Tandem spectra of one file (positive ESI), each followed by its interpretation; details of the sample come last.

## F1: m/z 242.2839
- 57.0703,41 = C4H9+
- 71.0857,30 = C5H11+
- 72.0446,1
- 85.1012,18 = C6H13+
- 106.9504,1
- 196.1333,1
- 242.2840,100 = C16H36N+ (precursor)
Interpretation: Ion formula C16H36N+; adduct and structure open. Class: Organonitrogen compounds. Confidence 1.00. Eluted at 435 s.

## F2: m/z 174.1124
- 84.9597,20
- 86.0964,100 = C5H12N+ (C3H4O3 lost)
- 87.0443,34 = C4H7O2+ (C4H9NO lost)
- 92.9496,25
- 100.0756,35 = C5H10NO+ (C3H6O2 lost)
- 110.0963,8 = C7H12N+ (CH2O2 + H2O lost)
- 114.0911,35 = C6H12NO+ (C2H4O2 lost)
- 128.1069,83 = C7H14NO+ (CH2O2 lost)
- 128.1432,25
- 131.1180,20
- 132.1020,24 = C6H14NO2+ (C2H2O lost)
- 150.0141,10
- 156.1019,19 = C8H14NO2+ (H2O lost)
- 174.1129,38 = C8H16NO3+ (precursor)
Interpretation: Likely formula C8H15NO3 ([M+H]+, ion C8H16NO3+). Confidence 0.98. Eluted at 440 s.
Possible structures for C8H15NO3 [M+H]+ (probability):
- 0.21 N-acetyl-l-leucine, CC(=O)NC(CC(C)C)C(=O)O
- 0.04 N-Acetyl-allo-isoleucine, CCC(C)C(NC(C)=O)C(=O)O
- 0.75 none of these

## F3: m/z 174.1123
- 72.0810,9 = C4H10N+
- 84.9598,7
- 86.0965,100 = C5H12N+ (C3H4O3 lost)
- 87.0440,19 = C4H7O2+ (C4H9NO lost)
- 87.0998,6
- 100.0756,29 = C5H10NO+ (C3H6O2 lost)
- 102.0549,6
- 114.0914,30 = C6H12NO+ (C2H4O2 lost)
- 128.1069,57 = C7H14NO+ (CH2O2 lost)
- 128.1433,19
- 131.1177,16
- 132.1018,17 = C6H14NO2+ (C2H2O lost)
- 156.1018,15 = C8H14NO2+ (H2O lost)
- 174.1126,29 = C8H16NO3+ (precursor)
Interpretation: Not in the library, but it fragments like 3-hydroxypentanoyl valine (CCC(O)CC(=O)NC(C(=O)O)C(C)C) offset by -44.0262 = -C2H4O. Likely C8H15NO3, observed as [M+H]+. Treat the relationship as a lead only. Eluted at 471 s.

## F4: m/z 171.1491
- 72.0446,40 = C3H6NO+ (C6H13N lost)
- 84.0807,16 = C5H10N+ (C4H9NO lost)
- 86.0965,11 = C5H12N+ (C4H7NO lost)
- 88.9526,31
- 89.0709,54 = C3H9N2O+ (C6H10 lost)
- 100.1119,11 = C6H14N+ (C3H5NO lost)
- 112.0756,10 = C6H10NO+ (C3H9N lost)
- 112.1121,30 = C7H14N+ (C2H5NO lost)
- 126.0911,20 = C7H12NO+ (C2H7N lost)
- 126.1276,13 = C8H16N+ (CH3NO lost)
- 128.1069,14 = C7H14NO+ (C2H5N lost)
- 154.0860,9
- 154.1227,35 = C9H16NO+ (NH3 lost)
- 171.1491,100 = C9H19N2O+ (precursor)
Interpretation: Likely formula C9H18N2O ([M+H]+, ion C9H19N2O+). Confidence 0.83. Eluted at 483 s.

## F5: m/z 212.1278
- 70.0652,34 = C4H8N+
- 84.0808,22 = C5H10N+
- 86.0598,25 = C4H8NO+
- 86.0963,77 = C5H12N+
- 88.9524,35
- 89.0595,20
- 98.0595,22 = C5H8NO+
- 111.0438,28 = C6H7O2+
- 138.0913,23 = C8H12NO+ (C3H6O2 lost)
- 166.1221,63 = C10H16NO+ (CH2O2 lost)
- 184.1340,19 = C10H18NO2+ (CO lost)
- 194.1177,97 = C11H16NO2+ (H2O lost)
- 195.0754,22
- 212.1274,100 = C11H18NO3+ (precursor)
Interpretation: Ion formula C11H18NO3+; adduct and structure open. Confidence 1.00. Eluted at 488 s.

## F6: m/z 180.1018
- 56.9653,21
- 84.0809,29 = C5H10N+ (C5H4O2 lost)
- 98.0962,28 = C6H12N+ (C4H2O2 lost)
- 108.0443,17 = C6H6NO+ (C4H8O lost)
- 110.0599,11 = C6H8NO+ (C4H6O lost)
- 111.9682,27
- 112.0754,20 = C6H10NO+ (C4H4O lost)
- 116.9717,18
- 121.0646,21 = C8H9O+ (C2H5NO lost)
- 129.9790,11
- 134.0965,11 = C9H12N+ (CH2O2 lost)
- 152.0709,10 = C8H10NO2+ (C2H4 lost)
- 162.0912,57 = C10H12NO+ (H2O lost)
- 180.1016,100 = C10H14NO2+ (precursor)
Interpretation: Likely formula C10H13NO2 ([M+H]+, ion C10H14NO2+). Confidence 0.78. Eluted at 494 s.

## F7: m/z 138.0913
- 56.9653,40
- 72.9373,6
- 82.0653,14 = C5H8N+ (C3H4O lost)
- 83.0490,4 = C5H7O+ (C3H5N lost)
- 95.0489,4 = C6H7O+ (C2H5N lost)
- 96.0806,3 = C6H10N+ (C2H2O lost)
- 97.9915,4
- 110.0601,11 = C6H8NO+ (C2H4 lost)
- 113.9635,17
- 120.0448,3
- 121.0401,4
- 121.0648,61 = C8H9O+ (NH3 lost)
- 131.9742,5
- 138.0914,100 = C8H12NO+ (precursor)
Interpretation: Ion formula C8H12NO+; adduct and structure open. Confidence 1.00. Eluted at 499 s.
Possible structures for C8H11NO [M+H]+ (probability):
- 0.10 Tyramine, NCCc1ccc(O)cc1
- 0.08 4-(1-Aminoethyl)phenol, CC(N)c1ccc(O)cc1
- 0.03 4-Methoxybenzylamine, COc1ccc(CN)cc1
- 0.79 none of these

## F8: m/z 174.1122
- 72.0809,6 = C4H10N+
- 86.0603,6 = C4H8NO+ (C4H8O2 lost)
- 86.0965,100 = C5H12N+ (C3H4O3 lost)
- 87.0441,10 = C4H7O2+ (C4H9NO lost)
- 100.0756,29 = C5H10NO+ (C3H6O2 lost)
- 100.1122,6
- 114.0550,6
- 114.0914,30 = C6H12NO+ (C2H4O2 lost)
- 128.1069,63 = C7H14NO+ (CH2O2 lost)
- 128.1432,21
- 131.1177,20
- 132.1017,21 = C6H14NO2+ (C2H2O lost)
- 156.1017,9 = C8H14NO2+ (H2O lost)
- 174.1125,29 = C8H16NO3+ (precursor)
Interpretation: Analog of 3-hydroxypentanoyl valine (CCC(O)CC(=O)NC(C(=O)O)C(C)C); mass difference -44.0262, -C2H4O. Ion C8H16NO3+, neutral C8H15NO3. The link is tentative. Eluted at 501 s.

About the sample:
Acquired on: Q Exactive
Study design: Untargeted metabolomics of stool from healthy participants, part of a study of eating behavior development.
Method: C18 RP-UHPLC, Q Exactive, positive mode
Run type: blank
Project: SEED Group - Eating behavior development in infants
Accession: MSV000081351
